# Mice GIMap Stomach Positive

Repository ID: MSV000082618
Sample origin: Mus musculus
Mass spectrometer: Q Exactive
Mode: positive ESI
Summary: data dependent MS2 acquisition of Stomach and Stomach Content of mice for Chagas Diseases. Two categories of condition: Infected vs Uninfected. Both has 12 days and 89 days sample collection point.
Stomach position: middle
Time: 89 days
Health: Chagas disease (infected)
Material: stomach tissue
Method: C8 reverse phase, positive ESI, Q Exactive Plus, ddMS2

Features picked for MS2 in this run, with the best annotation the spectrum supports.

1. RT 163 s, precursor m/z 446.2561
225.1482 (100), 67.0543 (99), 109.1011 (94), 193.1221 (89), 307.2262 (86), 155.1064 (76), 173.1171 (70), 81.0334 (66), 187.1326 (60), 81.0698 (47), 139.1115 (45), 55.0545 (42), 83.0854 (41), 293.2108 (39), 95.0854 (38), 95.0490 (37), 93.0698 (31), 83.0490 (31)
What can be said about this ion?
Best ion formula, uncertain: C22H40NO6S+.
Assigned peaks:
- 55.0545: C4H7+
- 67.0543: C5H7+
- 81.0334: C5H5O+
- 81.0698: C6H9+
- 83.0490: C5H7O+
- 83.0854: C6H11+
- 93.0698: C7H9+
- 95.0490: C6H7O+
- 95.0854: C7H11+
- 109.1011: C8H13+
- 139.1115: C9H15O+
- 155.1064: C9H15O2+
- 173.1171: C9H17O3+
- 187.1326: C10H19O3+
- 193.1221: C12H17O2+
- 225.1482: C13H21O3+
- 293.2108: C18H29O3+
- 307.2262: C19H31O3+

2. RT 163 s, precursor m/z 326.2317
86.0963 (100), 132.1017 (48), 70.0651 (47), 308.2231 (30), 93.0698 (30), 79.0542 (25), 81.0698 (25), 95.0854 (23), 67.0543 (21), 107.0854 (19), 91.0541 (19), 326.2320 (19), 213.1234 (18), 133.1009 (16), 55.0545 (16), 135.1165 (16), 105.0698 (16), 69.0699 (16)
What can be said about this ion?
Ion formula C18H32NO4+; adduct and structure open. Likely class: Carboxylic acids and derivatives.
Assigned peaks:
- 55.0545: C4H7+
- 67.0543: C5H7+
- 69.0699: C5H9+
- 70.0651: C4H8N+
- 79.0542: C6H7+
- 81.0698: C6H9+
- 86.0963: C5H12N+
- 91.0541: C7H7+
- 93.0698: C7H9+
- 95.0854: C7H11+
- 105.0698: C8H9+
- 107.0854: C8H11+
- 132.1017: C6H14NO2+
- 133.1009: C10H13+
- 135.1165: C10H15+
- 326.2320: C18H32NO4+ precursor
Possible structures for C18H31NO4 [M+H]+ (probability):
- N-<9,10-dihydrojasmonoyl>-(S)-isoleucine, CCCCCC1C(=O)CCC1CC(=O)NC(C(=O)O)C(C)CC, p=0.21
- other, p=0.79

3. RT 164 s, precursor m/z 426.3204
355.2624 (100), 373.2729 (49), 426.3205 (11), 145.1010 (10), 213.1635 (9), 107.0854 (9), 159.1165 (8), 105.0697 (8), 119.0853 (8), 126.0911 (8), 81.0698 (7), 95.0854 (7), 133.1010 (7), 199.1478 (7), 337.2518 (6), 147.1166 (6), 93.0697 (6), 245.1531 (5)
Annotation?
Ion formula C24H44NO5+; adduct and structure open.
Assigned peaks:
- 81.0698: C6H9+
- 93.0697: C7H9+
- 95.0854: C7H11+
- 105.0697: C8H9+
- 107.0854: C8H11+
- 119.0853: C9H11+
- 133.1010: C10H13+
- 145.1010: C11H13+
- 147.1166: C11H15+
- 159.1165: C12H15+
- 199.1478: C15H19+
- 213.1635: C16H21+
- 337.2518: C24H33O+
- 355.2624: C24H35O2+
- 373.2729: C24H37O3+
- 426.3205: C24H44NO5+ precursor

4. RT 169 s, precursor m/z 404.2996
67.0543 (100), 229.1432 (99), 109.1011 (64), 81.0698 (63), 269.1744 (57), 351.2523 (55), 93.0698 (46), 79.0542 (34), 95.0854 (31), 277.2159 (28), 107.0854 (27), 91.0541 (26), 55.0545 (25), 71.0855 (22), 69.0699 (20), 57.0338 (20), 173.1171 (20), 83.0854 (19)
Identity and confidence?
C21H42NO6+; most likely C21H38O6 as [M+NH4]+. No structure assigned.
Assigned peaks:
- 55.0545: C4H7+
- 57.0338: C3H5O+
- 67.0543: C5H7+
- 69.0699: C5H9+
- 71.0855: C5H11+
- 79.0542: C6H7+
- 81.0698: C6H9+
- 83.0854: C6H11+
- 91.0541: C7H7+
- 93.0698: C7H9+
- 95.0854: C7H11+
- 107.0854: C8H11+
- 109.1011: C8H13+
- 173.1171: C9H17O3+
- 229.1432: C12H21O4+
- 277.2159: C18H29O2+
- 351.2523: C21H35O4+

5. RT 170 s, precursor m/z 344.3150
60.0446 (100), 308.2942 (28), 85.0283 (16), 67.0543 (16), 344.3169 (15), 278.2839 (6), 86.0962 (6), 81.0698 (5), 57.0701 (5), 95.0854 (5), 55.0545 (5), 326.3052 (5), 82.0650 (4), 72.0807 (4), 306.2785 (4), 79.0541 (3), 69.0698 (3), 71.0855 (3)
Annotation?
C20H42NO3+; most likely C20H41NO3 as [M+H]+. No structure assigned.
Assigned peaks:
- 55.0545: C4H7+
- 57.0701: C4H9+
- 60.0446: C2H6NO+
- 67.0543: C5H7+
- 81.0698: C6H9+
- 85.0283: C4H5O2+
- 86.0962: C5H12N+
- 95.0854: C7H11+
- 278.2839: C19H36N+
- 308.2942: C20H38NO+
- 326.3052: C20H40NO2+
- 344.3169: C20H42NO3+ precursor

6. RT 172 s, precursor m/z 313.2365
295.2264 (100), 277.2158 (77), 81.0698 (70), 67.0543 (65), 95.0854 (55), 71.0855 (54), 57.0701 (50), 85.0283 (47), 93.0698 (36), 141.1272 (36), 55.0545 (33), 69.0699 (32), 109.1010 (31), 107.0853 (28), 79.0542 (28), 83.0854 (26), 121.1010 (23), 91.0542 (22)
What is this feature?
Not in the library, but it fragments like FA 18:2;O offset by +15.9949 = +O. That gives C18H32O4 ([M+H]+). Likely change: an extra oxygen (hydroxylated or oxidized form). The link is tentative.
Assigned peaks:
- 55.0545: C4H7+
- 57.0701: C4H9+
- 67.0543: C5H7+
- 69.0699: C5H9+
- 71.0855: C5H11+
- 79.0542: C6H7+
- 81.0698: C6H9+
- 83.0854: C6H11+
- 85.0283: C4H5O2+
- 91.0542: C7H7+
- 93.0698: C7H9+
- 95.0854: C7H11+
- 107.0853: C8H11+
- 109.1010: C8H13+
- 121.1010: C9H13+
- 277.2158: C18H29O2+
- 295.2264: C18H31O3+

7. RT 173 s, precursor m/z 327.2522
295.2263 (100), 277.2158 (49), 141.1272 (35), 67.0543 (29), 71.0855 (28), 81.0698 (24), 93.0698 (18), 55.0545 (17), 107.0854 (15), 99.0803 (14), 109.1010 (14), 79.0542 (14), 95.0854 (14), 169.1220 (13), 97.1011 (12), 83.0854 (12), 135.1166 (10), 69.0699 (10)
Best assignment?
C19H35O4+; most likely C19H34O4 as [M+H]+. No structure assigned. Likely class: Fatty Acyls.
Assigned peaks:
- 55.0545: C4H7+
- 67.0543: C5H7+
- 69.0699: C5H9+
- 71.0855: C5H11+
- 79.0542: C6H7+
- 81.0698: C6H9+
- 83.0854: C6H11+
- 93.0698: C7H9+
- 95.0854: C7H11+
- 97.1011: C7H13+
- 99.0803: C6H11O+
- 107.0854: C8H11+
- 109.1010: C8H13+
- 135.1166: C10H15+
- 141.1272: C9H17O+
- 169.1220: C10H17O2+
- 277.2158: C18H29O2+
- 295.2263: C18H31O3+
Possible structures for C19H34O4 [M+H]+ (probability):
- CCCCCC(=O)CCCC(=O)CCCCCCCC(=O)OC (in silico), p=0.12
- other, p=0.88

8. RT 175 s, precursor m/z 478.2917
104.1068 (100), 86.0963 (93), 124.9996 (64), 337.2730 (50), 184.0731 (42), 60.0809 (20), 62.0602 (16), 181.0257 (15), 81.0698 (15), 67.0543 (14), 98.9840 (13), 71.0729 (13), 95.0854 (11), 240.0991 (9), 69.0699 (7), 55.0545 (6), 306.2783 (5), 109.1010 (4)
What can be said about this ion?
Ion formula C23H45NO7P+; adduct and structure open.
Assigned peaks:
- 55.0545: C4H7+
- 60.0809: C3H10N+
- 62.0602: C2H8NO+
- 67.0543: C5H7+
- 69.0699: C5H9+
- 81.0698: C6H9+
- 86.0963: C5H12N+
- 95.0854: C7H11+
- 98.9840: H4O4P+
- 104.1068: C5H14NO+
- 109.1010: C8H13+
- 124.9996: C2H6O4P+
- 181.0257: C5H10O5P+
- 184.0731: C5H15NO4P+
- 240.0991: C8H19NO5P+
- 306.2783: C20H36NO+
- 337.2730: C21H37O3+

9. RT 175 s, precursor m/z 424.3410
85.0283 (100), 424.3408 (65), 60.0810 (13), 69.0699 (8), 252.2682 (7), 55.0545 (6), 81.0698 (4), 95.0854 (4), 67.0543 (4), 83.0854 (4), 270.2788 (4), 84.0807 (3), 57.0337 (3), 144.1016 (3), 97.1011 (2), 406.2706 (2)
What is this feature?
Ion formula C25H46NO4+; adduct and structure open. Likely class: Fatty Acyls.
Assigned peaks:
- 55.0545: C4H7+
- 60.0810: C3H10N+
- 69.0699: C5H9+
- 81.0698: C6H9+
- 85.0283: C4H5O2+
- 252.2682: C17H34N+
- 424.3408: C25H46NO4+ precursor

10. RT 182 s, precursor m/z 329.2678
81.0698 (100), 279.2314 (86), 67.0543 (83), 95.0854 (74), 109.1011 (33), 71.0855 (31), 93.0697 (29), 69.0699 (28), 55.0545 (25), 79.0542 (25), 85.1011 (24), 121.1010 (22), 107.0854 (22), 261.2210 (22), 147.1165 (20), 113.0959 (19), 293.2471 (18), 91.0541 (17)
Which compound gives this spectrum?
C19H37O4+; most likely C19H36O4 as [M+H]+. No structure assigned.
Assigned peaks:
- 55.0545: C4H7+
- 67.0543: C5H7+
- 69.0699: C5H9+
- 71.0855: C5H11+
- 79.0542: C6H7+
- 81.0698: C6H9+
- 85.1011: C6H13+
- 91.0541: C7H7+
- 93.0697: C7H9+
- 95.0854: C7H11+
- 107.0854: C8H11+
- 109.1011: C8H13+
- 113.0959: C7H13O+
- 121.1010: C9H13+
- 147.1165: C11H15+
- 261.2210: C18H29O+
- 279.2314: C18H31O2+
- 293.2471: C19H33O2+

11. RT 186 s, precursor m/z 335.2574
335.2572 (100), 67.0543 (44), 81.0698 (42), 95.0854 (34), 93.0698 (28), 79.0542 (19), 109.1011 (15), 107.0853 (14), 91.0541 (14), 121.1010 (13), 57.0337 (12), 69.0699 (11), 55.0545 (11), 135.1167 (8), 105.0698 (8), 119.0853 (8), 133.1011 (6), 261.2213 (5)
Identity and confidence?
Ion formula C21H35O3+; adduct and structure open.
Assigned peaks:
- 55.0545: C4H7+
- 57.0337: C3H5O+
- 67.0543: C5H7+
- 69.0699: C5H9+
- 79.0542: C6H7+
- 81.0698: C6H9+
- 91.0541: C7H7+
- 93.0698: C7H9+
- 95.0854: C7H11+
- 105.0698: C8H9+
- 107.0853: C8H11+
- 109.1011: C8H13+
- 119.0853: C9H11+
- 121.1010: C9H13+
- 133.1011: C10H13+
- 135.1167: C10H15+
- 261.2213: C18H29O+
- 335.2572: C21H35O3+ precursor

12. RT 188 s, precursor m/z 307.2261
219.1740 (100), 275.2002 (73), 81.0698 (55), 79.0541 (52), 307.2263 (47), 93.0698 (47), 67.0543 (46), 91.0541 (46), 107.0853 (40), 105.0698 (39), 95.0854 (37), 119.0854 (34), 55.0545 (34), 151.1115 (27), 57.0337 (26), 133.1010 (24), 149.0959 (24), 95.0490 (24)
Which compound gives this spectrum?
Ion formula C19H31O3+; adduct and structure open.
Assigned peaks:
- 55.0545: C4H7+
- 57.0337: C3H5O+
- 67.0543: C5H7+
- 79.0541: C6H7+
- 81.0698: C6H9+
- 91.0541: C7H7+
- 93.0698: C7H9+
- 95.0490: C6H7O+
- 95.0854: C7H11+
- 105.0698: C8H9+
- 107.0853: C8H11+
- 119.0854: C9H11+
- 133.1010: C10H13+
- 149.0959: C10H13O+
- 151.1115: C10H15O+
- 219.1740: C15H23O+
- 275.2002: C18H27O2+
- 307.2263: C19H31O3+ precursor

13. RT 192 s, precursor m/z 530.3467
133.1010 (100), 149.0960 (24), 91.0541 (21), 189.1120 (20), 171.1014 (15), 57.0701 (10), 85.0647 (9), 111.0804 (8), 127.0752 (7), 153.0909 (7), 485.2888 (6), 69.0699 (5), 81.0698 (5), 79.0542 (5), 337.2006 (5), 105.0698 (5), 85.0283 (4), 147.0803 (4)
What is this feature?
Ion formula C31H48NO6+; adduct and structure open.
Assigned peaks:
- 57.0701: C4H9+
- 69.0699: C5H9+
- 79.0542: C6H7+
- 81.0698: C6H9+
- 85.0283: C4H5O2+
- 85.0647: C5H9O+
- 91.0541: C7H7+
- 105.0698: C8H9+
- 111.0804: C7H11O+
- 127.0752: C7H11O2+
- 133.1010: C10H13+
- 147.0803: C10H11O+
- 149.0960: C10H13O+
- 153.0909: C9H13O2+
- 171.1014: C9H15O3+
- 189.1120: C9H17O4+
- 337.2006: C19H29O5+
- 485.2888: C29H41O6+

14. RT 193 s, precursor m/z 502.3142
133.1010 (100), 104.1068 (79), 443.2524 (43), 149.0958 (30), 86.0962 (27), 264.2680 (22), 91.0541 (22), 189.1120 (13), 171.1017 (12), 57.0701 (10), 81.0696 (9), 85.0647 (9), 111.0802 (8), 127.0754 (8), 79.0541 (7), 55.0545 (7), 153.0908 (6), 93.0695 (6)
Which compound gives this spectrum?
Ion formula C29H44NO6+; adduct and structure open.
Assigned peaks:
- 55.0545: C4H7+
- 57.0701: C4H9+
- 79.0541: C6H7+
- 81.0696: C6H9+
- 85.0647: C5H9O+
- 91.0541: C7H7+
- 93.0695: C7H9+
- 111.0802: C7H11O+
- 127.0754: C7H11O2+
- 133.1010: C10H13+
- 149.0958: C10H13O+
- 153.0908: C9H13O2+
- 171.1017: C9H15O3+
- 189.1120: C9H17O4+
- 264.2680: C18H34N+

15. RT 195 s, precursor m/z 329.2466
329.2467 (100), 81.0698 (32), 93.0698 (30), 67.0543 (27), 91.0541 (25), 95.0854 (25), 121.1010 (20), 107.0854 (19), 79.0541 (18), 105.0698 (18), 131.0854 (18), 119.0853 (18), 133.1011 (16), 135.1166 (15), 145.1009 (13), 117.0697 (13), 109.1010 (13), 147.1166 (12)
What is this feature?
Ion formula C22H33O2+; adduct and structure open.
Assigned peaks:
- 67.0543: C5H7+
- 79.0541: C6H7+
- 81.0698: C6H9+
- 91.0541: C7H7+
- 93.0698: C7H9+
- 95.0854: C7H11+
- 105.0698: C8H9+
- 107.0854: C8H11+
- 109.1010: C8H13+
- 117.0697: C9H9+
- 119.0853: C9H11+
- 121.1010: C9H13+
- 131.0854: C10H11+
- 133.1011: C10H13+
- 135.1166: C10H15+
- 145.1009: C11H13+
- 147.1166: C11H15+
- 329.2467: C22H33O2+ precursor

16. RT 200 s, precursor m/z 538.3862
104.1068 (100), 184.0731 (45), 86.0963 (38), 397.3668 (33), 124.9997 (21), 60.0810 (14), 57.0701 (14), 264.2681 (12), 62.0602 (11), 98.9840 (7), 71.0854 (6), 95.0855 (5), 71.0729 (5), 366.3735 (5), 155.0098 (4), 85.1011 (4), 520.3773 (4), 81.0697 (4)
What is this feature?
Ion formula C27H57NO7P+; adduct and structure open.
Assigned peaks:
- 57.0701: C4H9+
- 60.0810: C3H10N+
- 62.0602: C2H8NO+
- 71.0854: C5H11+
- 85.1011: C6H13+
- 86.0963: C5H12N+
- 95.0855: C7H11+
- 98.9840: H4O4P+
- 104.1068: C5H14NO+
- 124.9997: C2H6O4P+
- 155.0098: C3H8O5P+
- 184.0731: C5H15NO4P+
- 264.2681: C18H34N+
- 366.3735: C24H48NO+
- 397.3668: C25H49O3+
- 520.3773: C27H55NO6P+

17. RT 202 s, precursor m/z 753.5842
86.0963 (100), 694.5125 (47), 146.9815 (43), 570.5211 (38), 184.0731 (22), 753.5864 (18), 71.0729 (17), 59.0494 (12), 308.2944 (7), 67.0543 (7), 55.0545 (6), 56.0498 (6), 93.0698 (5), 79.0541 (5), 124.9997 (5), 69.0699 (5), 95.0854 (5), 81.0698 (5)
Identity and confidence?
Ion formula C41H83N2NaO6P+; adduct and structure open.
Assigned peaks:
- 55.0545: C4H7+
- 56.0498: C3H6N+
- 59.0494: C3H7O+
- 67.0543: C5H7+
- 69.0699: C5H9+
- 79.0541: C6H7+
- 81.0698: C6H9+
- 86.0963: C5H12N+
- 93.0698: C7H9+
- 95.0854: C7H11+
- 146.9815: C2H5NaO4P+
- 308.2944: C20H38NO+
- 570.5211: C36H69NNaO2+
- 694.5125: C38H74NNaO6P+
- 753.5864: C41H83N2NaO6P+ precursor

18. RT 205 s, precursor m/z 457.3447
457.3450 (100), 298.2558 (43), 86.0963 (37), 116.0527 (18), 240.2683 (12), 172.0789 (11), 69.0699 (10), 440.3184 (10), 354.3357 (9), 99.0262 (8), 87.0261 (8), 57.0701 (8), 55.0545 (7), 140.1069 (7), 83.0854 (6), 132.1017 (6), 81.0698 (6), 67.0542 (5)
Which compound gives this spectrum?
C25H49N2O3S+; most likely C25H48N2O3S as [M+H]+. No structure assigned.
Assigned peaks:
- 55.0545: C4H7+
- 57.0701: C4H9+
- 67.0542: C5H7+
- 69.0699: C5H9+
- 81.0698: C6H9+
- 83.0854: C6H11+
- 86.0963: C5H12N+
- 87.0261: C4H7S+
- 99.0262: C5H7S+
- 116.0527: C5H10NS+
- 132.1017: C6H14NO2+
- 140.1069: C8H14NO+
- 172.0789: C8H14NOS+
- 240.2683: C16H34N+
- 298.2558: C18H36NS+
- 354.3357: C22H44NO2+
- 440.3184: C25H46NO3S+
- 457.3450: C25H49N2O3S+ precursor

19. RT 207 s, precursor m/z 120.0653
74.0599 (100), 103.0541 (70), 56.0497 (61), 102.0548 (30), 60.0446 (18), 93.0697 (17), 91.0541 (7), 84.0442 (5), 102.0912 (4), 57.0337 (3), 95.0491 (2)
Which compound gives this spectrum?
C4H10NO3+; most likely C4H9NO3 as [M+H]+. No structure assigned.
Assigned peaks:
- 56.0497: C3H6N+
- 60.0446: C2H6NO+
- 74.0599: C3H8NO+
- 84.0442: C4H6NO+
- 102.0548: C4H8NO2+
Possible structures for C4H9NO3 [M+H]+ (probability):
- threonine, CC(O)C(N)C(=O)O, p=0.46
- O=C(O)CNCCO, p=0.07
- other, p=0.47

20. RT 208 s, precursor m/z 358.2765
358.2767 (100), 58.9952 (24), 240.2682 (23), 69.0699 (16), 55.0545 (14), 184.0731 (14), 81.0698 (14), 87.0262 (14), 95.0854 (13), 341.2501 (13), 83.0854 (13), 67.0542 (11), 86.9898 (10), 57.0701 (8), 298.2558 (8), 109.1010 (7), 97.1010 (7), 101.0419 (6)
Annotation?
Best formula C20H39NO2S as [M+H]+; not identified further.
Assigned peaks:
- 55.0545: C4H7+
- 57.0701: C4H9+
- 58.9952: C2H3S+
- 67.0542: C5H7+
- 69.0699: C5H9+
- 81.0698: C6H9+
- 83.0854: C6H11+
- 86.9898: C3H3OS+
- 87.0262: C4H7S+
- 95.0854: C7H11+
- 97.1010: C7H13+
- 101.0419: C5H9S+
- 109.1010: C8H13+
- 240.2682: C16H34N+
- 298.2558: C18H36NS+
- 341.2501: C20H37O2S+
- 358.2767: C20H40NO2S+ precursor

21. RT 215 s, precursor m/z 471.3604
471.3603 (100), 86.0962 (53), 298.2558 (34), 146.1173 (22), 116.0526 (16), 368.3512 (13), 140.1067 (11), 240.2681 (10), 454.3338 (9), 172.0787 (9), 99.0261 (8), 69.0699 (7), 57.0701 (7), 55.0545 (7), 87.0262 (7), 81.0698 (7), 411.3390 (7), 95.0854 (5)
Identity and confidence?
Best ion formula, uncertain: C26H51N2O3S+.
Assigned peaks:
- 55.0545: C4H7+
- 57.0701: C4H9+
- 69.0699: C5H9+
- 81.0698: C6H9+
- 86.0962: C5H12N+
- 87.0262: C4H7S+
- 95.0854: C7H11+
- 99.0261: C5H7S+
- 116.0526: C5H10NS+
- 140.1067: C8H14NO+
- 146.1173: C7H16NO2+
- 172.0787: C8H14NOS+
- 240.2681: C16H34N+
- 298.2558: C18H36NS+
- 368.3512: C23H46NO2+
- 411.3390: C24H47N2OS+
- 454.3338: C26H48NO3S+
- 471.3603: C26H51N2O3S+ precursor

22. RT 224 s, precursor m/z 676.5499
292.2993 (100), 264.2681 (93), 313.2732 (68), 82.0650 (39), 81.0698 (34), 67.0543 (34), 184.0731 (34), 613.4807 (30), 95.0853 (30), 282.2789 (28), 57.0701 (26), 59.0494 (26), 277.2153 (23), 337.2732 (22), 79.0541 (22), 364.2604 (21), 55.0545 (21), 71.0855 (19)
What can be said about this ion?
Precursor ion composition C41H74NO6+; no structure assigned.
Assigned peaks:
- 55.0545: C4H7+
- 57.0701: C4H9+
- 59.0494: C3H7O+
- 67.0543: C5H7+
- 71.0855: C5H11+
- 79.0541: C6H7+
- 81.0698: C6H9+
- 95.0853: C7H11+
- 184.0731: C9H12O4+•
- 264.2681: C18H34N+
- 277.2153: C18H29O2+
- 282.2789: C18H36NO+
- 292.2993: C20H38N+
- 313.2732: C19H37O3+
- 337.2732: C21H37O3+
- 364.2604: C22H36O4+•
- 613.4807: C39H65O5+

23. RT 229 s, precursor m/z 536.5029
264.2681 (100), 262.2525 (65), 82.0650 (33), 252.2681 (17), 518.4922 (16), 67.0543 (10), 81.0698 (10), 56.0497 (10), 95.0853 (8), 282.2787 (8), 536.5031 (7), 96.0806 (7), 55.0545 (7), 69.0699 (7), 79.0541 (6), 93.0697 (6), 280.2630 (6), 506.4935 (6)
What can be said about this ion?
Fragments are those of a ceramide. Mass fits Cer 34:2;O2, C34H65NO3, as [M+H]+.
Assigned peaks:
- 55.0545: C4H7+
- 56.0497: C3H6N+
- 67.0543: C5H7+
- 69.0699: C5H9+
- 79.0541: C6H7+
- 81.0698: C6H9+
- 82.0650: C5H8N+
- 93.0697: C7H9+
- 95.0853: C7H11+
- 96.0806: C6H10N+
- 252.2681: C17H34N+
- 262.2525: C18H32N+
- 264.2681: C18H34N+
- 280.2630: C18H34NO+
- 282.2787: C18H36NO+
- 506.4935: C33H64NO2+
- 518.4922: C34H64NO2+
- 536.5031: C34H66NO3+ precursor

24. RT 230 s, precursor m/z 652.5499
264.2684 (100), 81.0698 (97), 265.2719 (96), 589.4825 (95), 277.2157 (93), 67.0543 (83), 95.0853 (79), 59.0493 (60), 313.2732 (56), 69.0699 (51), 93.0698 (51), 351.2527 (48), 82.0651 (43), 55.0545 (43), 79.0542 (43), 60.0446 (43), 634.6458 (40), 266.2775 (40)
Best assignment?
Ion formula C39H74NO6+; adduct and structure open.
Assigned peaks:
- 55.0545: C4H7+
- 59.0493: C3H7O+
- 67.0543: C5H7+
- 69.0699: C5H9+
- 79.0542: C6H7+
- 81.0698: C6H9+
- 93.0698: C7H9+
- 95.0853: C7H11+
- 264.2684: C18H34N+
- 277.2157: C18H29O2+
- 313.2732: C19H37O3+
- 351.2527: C21H35O4+
- 589.4825: C37H65O5+

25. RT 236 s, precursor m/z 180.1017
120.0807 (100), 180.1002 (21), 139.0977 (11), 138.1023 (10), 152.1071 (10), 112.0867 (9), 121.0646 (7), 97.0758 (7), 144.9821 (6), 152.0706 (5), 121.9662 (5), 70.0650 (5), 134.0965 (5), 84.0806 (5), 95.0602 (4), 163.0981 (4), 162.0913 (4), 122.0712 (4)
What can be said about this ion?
C10H14NO2+; most likely C10H13NO2 as [M+H]+. No structure assigned.
Assigned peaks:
- 70.0650: C4H8N+
- 84.0806: C5H10N+
- 120.0807: C8H10N+
- 121.0646: C8H9O+
- 134.0965: C9H12N+
- 152.0706: C8H10NO2+
- 152.1071: C9H14NO+
- 162.0913: C10H12NO+
- 180.1002: C10H14NO2+ precursor
Possible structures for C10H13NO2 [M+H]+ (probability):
- Methyl l-phenylalaninate, COC(=O)C(N)Cc1ccccc1, p=0.08
- N-[4-(2-hydroxyethyl)phenyl]acetamide, CC(=O)Nc1ccc(CCO)cc1, p=0.04
- other, p=0.88

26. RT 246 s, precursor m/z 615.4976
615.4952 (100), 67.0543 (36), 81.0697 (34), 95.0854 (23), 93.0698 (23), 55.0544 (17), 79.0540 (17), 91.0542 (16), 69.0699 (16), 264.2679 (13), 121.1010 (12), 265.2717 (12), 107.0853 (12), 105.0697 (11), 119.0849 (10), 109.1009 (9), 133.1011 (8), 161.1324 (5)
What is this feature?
C39H67O5+; most likely C39H66O5 as [M+H]+. No structure assigned.
Assigned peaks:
- 55.0544: C4H7+
- 67.0543: C5H7+
- 69.0699: C5H9+
- 79.0540: C6H7+
- 81.0697: C6H9+
- 91.0542: C7H7+
- 93.0698: C7H9+
- 95.0854: C7H11+
- 105.0697: C8H9+
- 107.0853: C8H11+
- 109.1009: C8H13+
- 119.0849: C9H11+
- 121.1010: C9H13+
- 133.1011: C10H13+
- 161.1324: C12H17+
- 615.4952: C39H67O5+ precursor

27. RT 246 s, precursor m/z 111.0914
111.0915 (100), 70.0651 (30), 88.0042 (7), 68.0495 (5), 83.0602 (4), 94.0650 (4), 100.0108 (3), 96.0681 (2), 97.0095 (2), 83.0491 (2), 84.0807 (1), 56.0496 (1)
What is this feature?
Ion formula C6H11N2+; adduct and structure open.
Assigned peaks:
- 68.0495: C4H6N+
- 70.0651: C4H8N+
- 83.0602: C4H7N2+
- 84.0807: C5H10N+
- 94.0650: C6H8N+
- 111.0915: C6H11N2+ precursor

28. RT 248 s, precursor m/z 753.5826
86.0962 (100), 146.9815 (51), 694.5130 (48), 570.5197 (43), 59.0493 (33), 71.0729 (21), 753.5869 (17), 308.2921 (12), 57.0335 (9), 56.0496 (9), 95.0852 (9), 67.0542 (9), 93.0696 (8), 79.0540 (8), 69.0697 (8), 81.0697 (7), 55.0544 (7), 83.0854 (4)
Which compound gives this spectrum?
Ion formula C41H83N2NaO6P+; adduct and structure open.
Assigned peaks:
- 55.0544: C4H7+
- 56.0496: C3H6N+
- 57.0335: C3H5O+
- 59.0493: C3H7O+
- 67.0542: C5H7+
- 69.0697: C5H9+
- 79.0540: C6H7+
- 81.0697: C6H9+
- 83.0854: C6H11+
- 86.0962: C5H12N+
- 93.0696: C7H9+
- 95.0852: C7H11+
- 146.9815: C2H5NaO4P+
- 308.2921: C18H39NNaO+
- 570.5197: C36H69NNaO2+
- 694.5130: C38H74NNaO6P+
- 753.5869: C41H83N2NaO6P+ precursor

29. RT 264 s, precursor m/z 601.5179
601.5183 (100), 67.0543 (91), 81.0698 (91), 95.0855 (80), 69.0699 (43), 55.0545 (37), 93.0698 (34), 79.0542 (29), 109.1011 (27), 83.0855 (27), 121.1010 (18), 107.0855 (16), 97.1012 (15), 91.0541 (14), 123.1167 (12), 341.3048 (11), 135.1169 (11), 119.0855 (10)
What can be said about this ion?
Ion formula C39H69O4+; adduct and structure open.
Assigned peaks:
- 55.0545: C4H7+
- 67.0543: C5H7+
- 69.0699: C5H9+
- 79.0542: C6H7+
- 81.0698: C6H9+
- 83.0855: C6H11+
- 91.0541: C7H7+
- 93.0698: C7H9+
- 95.0855: C7H11+
- 97.1012: C7H13+
- 107.0855: C8H11+
- 109.1011: C8H13+
- 119.0855: C9H11+
- 121.1010: C9H13+
- 123.1167: C9H15+
- 135.1169: C10H15+
- 341.3048: C21H41O3+
- 601.5183: C39H69O4+ precursor
